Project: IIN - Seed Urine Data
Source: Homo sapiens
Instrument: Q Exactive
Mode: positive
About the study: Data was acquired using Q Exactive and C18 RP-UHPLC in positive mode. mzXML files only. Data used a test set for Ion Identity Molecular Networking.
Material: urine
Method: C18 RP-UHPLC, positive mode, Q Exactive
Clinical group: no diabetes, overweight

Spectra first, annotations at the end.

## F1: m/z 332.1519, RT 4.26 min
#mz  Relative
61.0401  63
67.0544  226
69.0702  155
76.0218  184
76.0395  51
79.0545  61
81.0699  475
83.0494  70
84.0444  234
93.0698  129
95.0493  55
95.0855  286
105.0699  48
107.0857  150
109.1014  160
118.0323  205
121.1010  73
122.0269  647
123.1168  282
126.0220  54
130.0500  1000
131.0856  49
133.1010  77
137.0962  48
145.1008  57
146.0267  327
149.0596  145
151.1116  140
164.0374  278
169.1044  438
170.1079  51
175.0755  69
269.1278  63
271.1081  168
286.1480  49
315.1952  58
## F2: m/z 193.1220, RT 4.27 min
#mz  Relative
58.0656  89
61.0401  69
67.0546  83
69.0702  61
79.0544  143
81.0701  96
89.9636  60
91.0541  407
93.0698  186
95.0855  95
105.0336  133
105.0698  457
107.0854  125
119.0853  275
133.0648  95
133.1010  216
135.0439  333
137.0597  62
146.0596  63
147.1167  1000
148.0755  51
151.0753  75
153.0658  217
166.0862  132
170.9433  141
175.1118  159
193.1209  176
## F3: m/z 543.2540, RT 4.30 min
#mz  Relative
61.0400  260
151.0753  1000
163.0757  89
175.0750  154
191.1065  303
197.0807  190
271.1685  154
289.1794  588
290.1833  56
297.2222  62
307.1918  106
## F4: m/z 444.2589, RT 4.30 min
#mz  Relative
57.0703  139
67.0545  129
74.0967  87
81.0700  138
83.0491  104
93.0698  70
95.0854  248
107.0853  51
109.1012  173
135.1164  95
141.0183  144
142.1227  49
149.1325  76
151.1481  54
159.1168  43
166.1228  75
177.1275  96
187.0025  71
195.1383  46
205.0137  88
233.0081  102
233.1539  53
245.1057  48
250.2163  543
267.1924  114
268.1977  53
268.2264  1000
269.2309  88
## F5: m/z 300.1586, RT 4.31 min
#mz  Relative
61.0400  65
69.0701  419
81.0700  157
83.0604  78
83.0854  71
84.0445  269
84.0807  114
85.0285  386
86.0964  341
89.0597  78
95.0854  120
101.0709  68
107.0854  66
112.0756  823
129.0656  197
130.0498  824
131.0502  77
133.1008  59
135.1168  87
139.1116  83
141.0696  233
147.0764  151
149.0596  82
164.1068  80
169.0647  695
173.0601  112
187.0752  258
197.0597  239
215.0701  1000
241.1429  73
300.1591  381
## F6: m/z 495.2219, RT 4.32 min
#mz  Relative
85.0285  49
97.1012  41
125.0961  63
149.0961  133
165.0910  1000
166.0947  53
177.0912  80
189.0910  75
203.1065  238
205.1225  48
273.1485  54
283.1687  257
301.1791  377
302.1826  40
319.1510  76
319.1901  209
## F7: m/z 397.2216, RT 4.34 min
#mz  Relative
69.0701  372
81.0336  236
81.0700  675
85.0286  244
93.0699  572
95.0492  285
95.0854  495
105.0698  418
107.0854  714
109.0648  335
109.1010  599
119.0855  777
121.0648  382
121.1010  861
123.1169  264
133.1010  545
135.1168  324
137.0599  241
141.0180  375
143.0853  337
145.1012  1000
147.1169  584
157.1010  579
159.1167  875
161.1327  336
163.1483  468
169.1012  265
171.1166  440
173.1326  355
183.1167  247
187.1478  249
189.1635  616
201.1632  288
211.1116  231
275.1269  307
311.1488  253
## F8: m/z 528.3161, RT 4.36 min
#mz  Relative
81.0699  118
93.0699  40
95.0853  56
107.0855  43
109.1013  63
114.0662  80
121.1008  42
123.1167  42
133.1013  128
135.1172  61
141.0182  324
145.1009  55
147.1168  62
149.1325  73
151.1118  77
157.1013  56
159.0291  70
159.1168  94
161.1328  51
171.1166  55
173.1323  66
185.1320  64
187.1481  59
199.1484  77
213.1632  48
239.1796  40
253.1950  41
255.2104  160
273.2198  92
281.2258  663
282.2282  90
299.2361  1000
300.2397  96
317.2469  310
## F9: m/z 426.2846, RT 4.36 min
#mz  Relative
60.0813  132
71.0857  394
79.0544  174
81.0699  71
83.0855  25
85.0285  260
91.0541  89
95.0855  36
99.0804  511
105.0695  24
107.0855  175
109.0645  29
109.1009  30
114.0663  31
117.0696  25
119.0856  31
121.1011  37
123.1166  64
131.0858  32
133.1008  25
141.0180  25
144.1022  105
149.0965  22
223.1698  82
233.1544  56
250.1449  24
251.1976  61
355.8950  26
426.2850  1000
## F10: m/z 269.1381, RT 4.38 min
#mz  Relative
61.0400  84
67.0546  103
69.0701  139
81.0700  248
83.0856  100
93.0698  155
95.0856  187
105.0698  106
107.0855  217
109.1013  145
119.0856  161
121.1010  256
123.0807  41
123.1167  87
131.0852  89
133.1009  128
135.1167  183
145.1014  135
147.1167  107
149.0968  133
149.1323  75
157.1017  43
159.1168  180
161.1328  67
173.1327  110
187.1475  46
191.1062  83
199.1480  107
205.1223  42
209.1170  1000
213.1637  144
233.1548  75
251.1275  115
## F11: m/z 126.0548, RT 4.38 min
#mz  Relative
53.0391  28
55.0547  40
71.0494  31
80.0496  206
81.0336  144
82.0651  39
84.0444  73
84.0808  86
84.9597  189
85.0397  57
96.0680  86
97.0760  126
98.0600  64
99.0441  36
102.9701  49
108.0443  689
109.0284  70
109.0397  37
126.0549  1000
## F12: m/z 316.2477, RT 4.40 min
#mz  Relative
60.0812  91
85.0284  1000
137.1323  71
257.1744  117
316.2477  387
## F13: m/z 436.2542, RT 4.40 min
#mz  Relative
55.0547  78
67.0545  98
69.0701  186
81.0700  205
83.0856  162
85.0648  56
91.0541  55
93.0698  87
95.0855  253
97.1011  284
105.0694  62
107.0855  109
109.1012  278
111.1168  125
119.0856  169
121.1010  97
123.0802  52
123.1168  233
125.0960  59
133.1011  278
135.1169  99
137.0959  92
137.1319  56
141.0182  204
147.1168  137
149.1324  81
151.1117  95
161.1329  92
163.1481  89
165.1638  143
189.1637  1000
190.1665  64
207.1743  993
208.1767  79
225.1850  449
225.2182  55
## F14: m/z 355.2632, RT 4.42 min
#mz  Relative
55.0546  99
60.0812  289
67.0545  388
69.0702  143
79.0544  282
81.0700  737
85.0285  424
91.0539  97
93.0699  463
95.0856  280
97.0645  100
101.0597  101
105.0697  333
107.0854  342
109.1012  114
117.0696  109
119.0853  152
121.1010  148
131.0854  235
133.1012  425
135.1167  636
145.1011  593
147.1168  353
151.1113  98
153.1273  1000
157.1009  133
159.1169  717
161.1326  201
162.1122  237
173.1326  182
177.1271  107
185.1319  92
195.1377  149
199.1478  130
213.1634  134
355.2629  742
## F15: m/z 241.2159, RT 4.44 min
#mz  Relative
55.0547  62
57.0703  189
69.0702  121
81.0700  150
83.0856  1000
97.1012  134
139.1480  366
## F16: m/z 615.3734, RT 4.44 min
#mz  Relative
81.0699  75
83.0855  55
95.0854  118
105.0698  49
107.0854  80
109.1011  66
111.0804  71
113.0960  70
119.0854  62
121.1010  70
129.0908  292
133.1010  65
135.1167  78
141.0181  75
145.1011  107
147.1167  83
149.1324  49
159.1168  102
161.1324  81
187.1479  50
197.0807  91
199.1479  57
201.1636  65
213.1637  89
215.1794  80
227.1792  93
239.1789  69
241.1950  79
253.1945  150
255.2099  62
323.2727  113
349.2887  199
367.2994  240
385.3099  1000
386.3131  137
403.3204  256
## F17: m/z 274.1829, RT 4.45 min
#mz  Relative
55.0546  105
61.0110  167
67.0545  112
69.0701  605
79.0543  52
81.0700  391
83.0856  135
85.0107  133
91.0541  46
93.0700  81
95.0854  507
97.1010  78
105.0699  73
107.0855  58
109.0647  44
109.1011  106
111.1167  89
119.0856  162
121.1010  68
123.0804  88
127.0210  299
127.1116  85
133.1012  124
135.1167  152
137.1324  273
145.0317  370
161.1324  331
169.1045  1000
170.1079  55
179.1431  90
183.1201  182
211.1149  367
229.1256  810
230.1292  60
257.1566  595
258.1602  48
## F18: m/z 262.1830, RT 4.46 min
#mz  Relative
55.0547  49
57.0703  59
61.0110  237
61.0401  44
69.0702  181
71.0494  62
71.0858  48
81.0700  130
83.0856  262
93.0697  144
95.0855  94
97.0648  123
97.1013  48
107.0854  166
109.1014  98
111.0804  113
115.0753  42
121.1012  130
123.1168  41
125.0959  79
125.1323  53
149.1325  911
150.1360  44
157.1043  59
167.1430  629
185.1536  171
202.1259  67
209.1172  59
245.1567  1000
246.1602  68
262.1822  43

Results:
F1 (332.1519): Likely formula C15H25NO5S ([M+H]+, ion C15H26NO5S+). Likely class: Carboxylic acids and derivatives.
Peak formulas, by exact mass: 67.0544 C5H7+; 69.0702 C5H9+; 76.0218 C2H6NS+; 76.0395 C2H6NO2+; 79.0545 C6H7+; 81.0699 C6H9+; 83.0494 C5H7O+; 84.0444 C4H6NO+; 93.0698 C7H9+; 95.0493 C6H7O+; 95.0855 C7H11+; 105.0699 C8H9+; 107.0857 C8H11+; 109.1014 C8H13+; 118.0323 C4H8NOS+; 121.1010 C9H13+; 122.0269 C3H8NO2S+; 123.1168 C9H15+; 126.0220 C2H8NO3S+; 130.0500 C5H8NO3+; 131.0856 C10H11+; 133.1010 C10H13+; 137.0962 C9H13O+; 145.1008 C11H13+; 146.0267 C5H8NO2S+; 149.0596 C9H9O2+; 151.1116 C10H15O+; 164.0374 C5H10NO3S+; 169.1044 C10H17S+; 175.0755 C11H11O2+; 286.1480 C14H24NO3S+ (CH2O2 lost)
F2 (193.1220): Likely formula C12H16O2 ([M+H]+, ion C12H17O2+). Confidence 0.80.
Peak formulas, by exact mass: 67.0546 C5H7+; 69.0702 C5H9+; 79.0544 C6H7+; 81.0701 C6H9+; 91.0541 C7H7+; 93.0698 C7H9+; 95.0855 C7H11+ (C5H6O2 lost); 105.0336 C7H5O+ (C5H12O lost); 105.0698 C8H9+ (C4H8O2 lost); 107.0854 C8H11+ (C4H6O2 lost); 119.0853 C9H11+ (C3H6O2 lost); 133.0648 C9H9O+ (C3H8O lost); 133.1010 C10H13+ (C2H4O2 lost); 135.0439 C8H7O2+ (C4H10 lost); 137.0597 C8H9O2+ (C4H8 lost); 147.1167 C11H15+ (CH2O2 lost); 151.0753 C9H11O2+ (C3H6 lost); 175.1118 C12H15O+ (H2O lost); 193.1209 C12H17O2+ (precursor)
F3 (543.2540): Unassigned.
F4 (444.2589): The ion is C22H38NO8+. Confidence 0.94.
Peak formulas, by exact mass: 57.0703 C4H9+; 67.0545 C5H7+; 74.0967 C4H12N+; 81.0700 C6H9+; 83.0491 C5H7O+; 93.0698 C7H9+; 95.0854 C7H11+; 107.0853 C8H11+; 109.1012 C8H13+; 135.1164 C10H15+; 141.0183 C6H5O4+; 142.1227 C8H16NO+; 149.1325 C11H17+; 151.1481 C11H19+; 159.1168 C12H15+; 166.1228 C10H16NO+; 177.1275 C12H17O+; 195.1383 C12H19O2+; 233.1539 C15H21O2+; 250.2163 C16H28NO+; 268.2264 C16H30NO2+
F5 (300.1586): Likely formula C18H21NO3 ([M+H]+, ion C18H22NO3+). Confidence 0.92.
Peak formulas, by exact mass: 69.0701 C5H9+; 81.0700 C6H9+; 83.0854 C6H11+; 84.0445 C4H6NO+; 84.0807 C5H10N+; 85.0285 C4H5O2+; 86.0964 C5H12N+; 95.0854 C7H11+; 107.0854 C8H11+; 112.0756 C6H10NO+; 130.0498 C5H8NO3+; 133.1008 C10H13+; 135.1168 C10H15+; 139.1116 C9H15O+; 141.0696 C11H9+; 149.0596 C9H9O2+; 164.1068 C10H14NO+; 169.0647 C12H9O+; 173.0601 C11H9O2+; 187.0752 C12H11O2+; 197.0597 C13H9O2+; 215.0701 C13H11O3+ (C5H11N lost); 300.1591 C18H22NO3+ (precursor)
Possible structures for C18H21NO3 [M+H]+ (probability): O=C(C=CC=CC=Cc1ccc(O)c(O)c1)N1CCCCC1 (0.44); O=C(CC=CC=Cc1ccc2c(c1)OCO2)N1CCCCC1 (0.03); other (0.53)
F6 (495.2219): The ion is C25H35O10+. Confidence 0.94.
Peak formulas, by exact mass: 85.0285 C4H5O2+; 97.1012 C7H13+; 125.0961 C8H13O+; 149.0961 C10H13O+; 165.0910 C10H13O2+; 177.0912 C11H13O2+; 189.0910 C12H13O2+; 203.1065 C13H15O2+; 205.1225 C13H17O2+; 273.1485 C17H21O3+; 283.1687 C19H23O2+; 301.1791 C19H25O3+; 319.1901 C19H27O4+
F7 (397.2216): Likely formula C21H32O7 ([M+H]+, ion C21H33O7+). Confidence 0.84.
Peak formulas, by exact mass: 69.0701 C5H9+; 81.0336 C5H5O+; 81.0700 C6H9+; 85.0286 C4H5O2+; 93.0699 C7H9+; 95.0492 C6H7O+; 95.0854 C7H11+; 105.0698 C8H9+; 107.0854 C8H11+; 109.0648 C7H9O+; 109.1010 C8H13+; 119.0855 C9H11+; 121.0648 C8H9O+; 121.1010 C9H13+; 123.1169 C9H15+; 133.1010 C10H13+; 135.1168 C10H15+; 137.0599 C8H9O2+; 141.0180 C6H5O4+; 143.0853 C11H11+; 145.1012 C11H13+; 147.1169 C11H15+; 157.1010 C12H13+; 159.1167 C12H15+; 161.1327 C12H17+; 163.1483 C12H19+; 169.1012 C13H13+; 171.1166 C13H15+; 173.1326 C13H17+; 183.1167 C14H15+; 187.1478 C14H19+; 189.1635 C14H21+; 201.1632 C15H21+; 211.1116 C15H15O+; 311.1488 C16H23O6+ (C5H10O lost)
F8 (528.3161): Likely formula C27H42O9 ([M+NH4]+, ion C27H46NO9+). Likely class: Steroids and steroid derivatives. Confidence 0.99.
Peak formulas, by exact mass: 81.0699 C6H9+; 93.0699 C7H9+; 95.0853 C7H11+; 107.0855 C8H11+; 109.1013 C8H13+; 121.1008 C9H13+; 123.1167 C9H15+; 133.1013 C10H13+; 135.1172 C10H15+; 141.0182 C6H5O4+; 145.1009 C11H13+; 147.1168 C11H15+; 149.1325 C11H17+; 151.1118 C10H15O+; 157.1013 C12H13+; 159.0291 C6H7O5+; 159.1168 C12H15+; 161.1328 C12H17+; 171.1166 C13H15+; 173.1323 C13H17+; 185.1320 C14H17+; 187.1481 C14H19+; 199.1484 C15H19+; 213.1632 C16H21+; 239.1796 C18H23+; 253.1950 C19H25+; 255.2104 C19H27+; 281.2258 C21H29+; 299.2361 C21H31O+; 317.2469 C21H33O2+
F9 (426.2846): CAR 16:3;O2, C23H39NO6, [M+H]+; acylcarnitine by its class-specific fragments.
Peak formulas, by exact mass: 60.0813 C3H10N+; 71.0857 C5H11+; 79.0544 C6H7+; 81.0699 C6H9+; 83.0855 C6H11+; 85.0285 C4H5O2+; 91.0541 C7H7+; 95.0855 C7H11+; 99.0804 C6H11O+; 105.0695 C8H9+; 107.0855 C8H11+; 109.0645 C7H9O+; 109.1009 C8H13+; 117.0696 C9H9+; 119.0856 C9H11+; 121.1011 C9H13+; 123.1166 C9H15+; 131.0858 C10H11+; 133.1008 C10H13+; 141.0180 C6H5O4+; 144.1022 C7H14NO2+; 149.0965 C10H13O+; 223.1698 C14H23O2+; 233.1544 C15H21O2+; 426.2850 C23H40NO6+ (precursor)
F10 (269.1381): The ion is C14H21O5+.
Peak formulas, by exact mass: 67.0546 C5H7+; 69.0701 C5H9+; 81.0700 C6H9+; 83.0856 C6H11+; 93.0698 C7H9+; 95.0856 C7H11+; 105.0698 C8H9+; 107.0855 C8H11+; 109.1013 C8H13+; 119.0856 C9H11+; 121.1010 C9H13+; 123.0807 C8H11O+; 123.1167 C9H15+; 131.0852 C10H11+; 133.1009 C10H13+; 135.1167 C10H15+; 145.1014 C11H13+; 147.1167 C11H15+; 149.0968 C10H13O+; 149.1323 C11H17+; 157.1017 C12H13+; 159.1168 C12H15+; 161.1328 C12H17+; 173.1327 C13H17+ (CH4O5 lost); 191.1062 C12H15O2+ (C2H6O3 lost); 205.1223 C13H17O2+ (CH2O2 + H2O lost); 209.1170 C12H17O3+ (C2H4O2 lost); 251.1275 C14H19O4+ (H2O lost)
F11 (126.0548): Likely formula C6H7NO2 ([M+H]+, ion C6H8NO2+). Likely class: Phenols.
Peak formulas, by exact mass: 53.0391 C4H5+ (C2H3NO2 lost); 55.0547 C4H7+ (C2HNO2 lost); 71.0494 C4H7O+ (C2HNO lost); 80.0496 C5H6N+ (CH2O2 lost); 81.0336 C5H5O+ (CH3NO lost); 82.0651 C5H8N+ (CO2 lost); 84.0444 C4H6NO+ (C2H2O lost); 98.0600 C5H8NO+ (CO lost); 99.0441 C5H7O2+ (HCN lost); 108.0443 C6H6NO+ (H2O lost); 109.0284 C6H5O2+ (NH3 lost); 126.0549 C6H8NO2+ (precursor)
Possible structures for C6H7NO2 [M+H]+ (probability): 4-aminobenzene-1,3-diol, Nc1ccc(O)cc1O (0.14); 4-Aminocatechol, Nc1ccc(O)c(O)c1 (0.12); 3-aminobenzene-1,2-diol, Nc1cccc(O)c1O (0.07); 2-aminobenzene-1,3-diol, Nc1c(O)cccc1O (0.05); aminohydroquinone, Nc1cc(O)ccc1O (0.04); other (0.58)
F12 (316.2477): Lipid CAR 10:0 (C17H33NO4, [M+H]+), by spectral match. Class: acylcarnitine.
Peak formulas, by exact mass: 60.0812 C3H10N+; 85.0284 C4H5O2+; 257.1744 C14H25O4+ (C3H9N lost); 316.2477 C17H34NO4+ (precursor)
F13 (436.2542): Likely formula C20H34O9 ([M+NH4]+, ion C20H38NO9+). Confidence 0.95.
Peak formulas, by exact mass: 55.0547 C4H7+; 67.0545 C5H7+; 69.0701 C5H9+; 81.0700 C6H9+; 83.0856 C6H11+; 85.0648 C5H9O+; 91.0541 C7H7+; 93.0698 C7H9+; 95.0855 C7H11+; 97.1011 C7H13+; 105.0694 C8H9+; 107.0855 C8H11+; 109.1012 C8H13+; 111.1168 C8H15+; 119.0856 C9H11+; 121.1010 C9H13+; 123.0802 C8H11O+; 123.1168 C9H15+; 125.0960 C8H13O+; 133.1011 C10H13+; 135.1169 C10H15+; 137.0959 C9H13O+; 137.1319 C10H17+; 141.0182 C6H5O4+; 147.1168 C11H15+; 149.1324 C11H17+; 151.1117 C10H15O+; 161.1329 C12H17+; 163.1481 C12H19+; 165.1638 C12H21+; 189.1637 C14H21+; 207.1743 C14H23O+; 225.1850 C14H25O2+
F14 (355.2632): The ion is C24H35O2+. Confidence 0.93.
Peak formulas, by exact mass: 55.0546 C4H7+; 67.0545 C5H7+; 69.0702 C5H9+; 79.0544 C6H7+; 81.0700 C6H9+; 85.0285 C4H5O2+; 91.0539 C7H7+; 93.0699 C7H9+; 95.0856 C7H11+; 97.0645 C6H9O+; 101.0597 C5H9O2+; 105.0697 C8H9+; 107.0854 C8H11+; 109.1012 C8H13+; 117.0696 C9H9+; 119.0853 C9H11+; 121.1010 C9H13+; 131.0854 C10H11+; 133.1012 C10H13+; 135.1167 C10H15+; 145.1011 C11H13+; 147.1168 C11H15+; 151.1113 C10H15O+; 153.1273 C10H17O+; 157.1009 C12H13+; 159.1169 C12H15+; 161.1326 C12H17+; 173.1326 C13H17+; 177.1271 C12H17O+; 185.1319 C14H17+; 195.1377 C12H19O2+; 199.1478 C15H19+; 213.1634 C16H21+; 355.2629 C24H35O2+ (precursor)
F15 (241.2159): The ion is C15H29O2+.
Peak formulas, by exact mass: 55.0547 C4H7+; 57.0703 C4H9+; 69.0702 C5H9+; 81.0700 C6H9+; 83.0856 C6H11+; 97.1012 C7H13+; 139.1480 C10H19+
F16 (615.3734): Likely formula C32H54O11 ([M+H]+, ion C32H55O11+). Likely class: Steroids and steroid derivatives. Confidence 0.93.
Peak formulas, by exact mass: 81.0699 C6H9+; 83.0855 C6H11+; 95.0854 C7H11+; 105.0698 C8H9+; 107.0854 C8H11+; 109.1011 C8H13+; 111.0804 C7H11O+; 113.0960 C7H13O+; 119.0854 C9H11+; 121.1010 C9H13+; 129.0908 C7H13O2+; 133.1010 C10H13+; 135.1167 C10H15+; 141.0181 C6H5O4+; 145.1011 C11H13+; 147.1167 C11H15+; 149.1324 C11H17+; 159.1168 C12H15+; 161.1324 C12H17+; 187.1479 C14H19+; 197.0807 C10H13O4+; 199.1479 C15H19+; 201.1636 C15H21+; 213.1637 C16H21+; 215.1794 C16H23+; 227.1792 C17H23+; 239.1789 C18H23+; 241.1950 C18H25+; 253.1945 C19H25+; 255.2099 C19H27+; 323.2727 C24H35+; 385.3099 C26H41O2+; 403.3204 C26H43O3+
F17 (274.1829): The ion is C14H28NO2S+. Confidence 0.93.
Peak formulas, by exact mass: 55.0546 C4H7+; 61.0110 C2H5S+; 67.0545 C5H7+; 69.0701 C5H9+; 79.0543 C6H7+; 81.0700 C6H9+; 83.0856 C6H11+; 85.0107 C4H5S+; 91.0541 C7H7+; 93.0700 C7H9+; 95.0854 C7H11+; 97.1010 C7H13+; 105.0699 C8H9+; 107.0855 C8H11+; 109.0647 C7H9O+; 109.1011 C8H13+; 111.1167 C8H15+; 119.0856 C9H11+; 121.1010 C9H13+; 123.0804 C8H11O+; 127.0210 C6H7OS+; 127.1116 C8H15O+; 133.1012 C10H13+; 135.1167 C10H15+; 137.1324 C10H17+; 145.0317 C6H9O2S+; 161.1324 C12H17+; 169.1045 C10H17S+; 179.1431 C12H19O+ (C2H9NOS lost); 183.1201 C11H19S+ (C3H9NO2 lost); 211.1149 C12H19OS+ (C2H9NO lost); 229.1256 C12H21O2S+ (C2H7N lost); 257.1566 C14H25O2S+ (NH3 lost)
F18 (262.1830): Formula C13H27NO2S ([M+H]+), rings plus double bonds: 1. No structure assigned.
Peak formulas, by exact mass: 55.0547 C4H7+; 57.0703 C4H9+; 61.0110 C2H5S+; 69.0702 C5H9+; 71.0494 C4H7O+; 71.0858 C5H11+; 81.0700 C6H9+; 83.0856 C6H11+; 93.0697 C7H9+; 95.0855 C7H11+; 97.0648 C6H9O+; 97.1013 C7H13+; 107.0854 C8H11+; 109.1014 C8H13+; 111.0804 C7H11O+; 115.0753 C6H11O2+; 121.1012 C9H13+; 123.1168 C9H15+; 125.0959 C8H13O+; 125.1323 C9H17+; 149.1325 C11H17+; 157.1043 C9H17S+; 167.1430 C11H19O+ (C2H9NOS lost); 185.1536 C11H21O2+ (C2H7NS lost); 202.1259 C10H20NOS+ (C3H8O lost); 245.1567 C13H25O2S+ (NH3 lost); 262.1822 C13H28NO2S+ (precursor)
